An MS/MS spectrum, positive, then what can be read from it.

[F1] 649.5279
strong (>30%): 184.0734 [C5H15NO4P+]
medium (5-30%): 589.4790
weak (<5%): 53.9224 62.0920 76.9369 100.9006 102.0270 111.0667 122.8561 123.0239 162.2039 190.0145 292.8965 349.8487 361.7627 472.8264
Best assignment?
[M+H]+ of SM 30:0;O2, C35H73N2O6P (rule-based lipid annotation). RT = 13.7 min

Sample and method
Sample origin: Saccharomyces cerevisiae
Instrument: Q Exactive
Sample: method: LC-MS PRM, Q Exactive HF, C18 reverse phase; material: yeast lipid extract spiked with target lipid standards
Data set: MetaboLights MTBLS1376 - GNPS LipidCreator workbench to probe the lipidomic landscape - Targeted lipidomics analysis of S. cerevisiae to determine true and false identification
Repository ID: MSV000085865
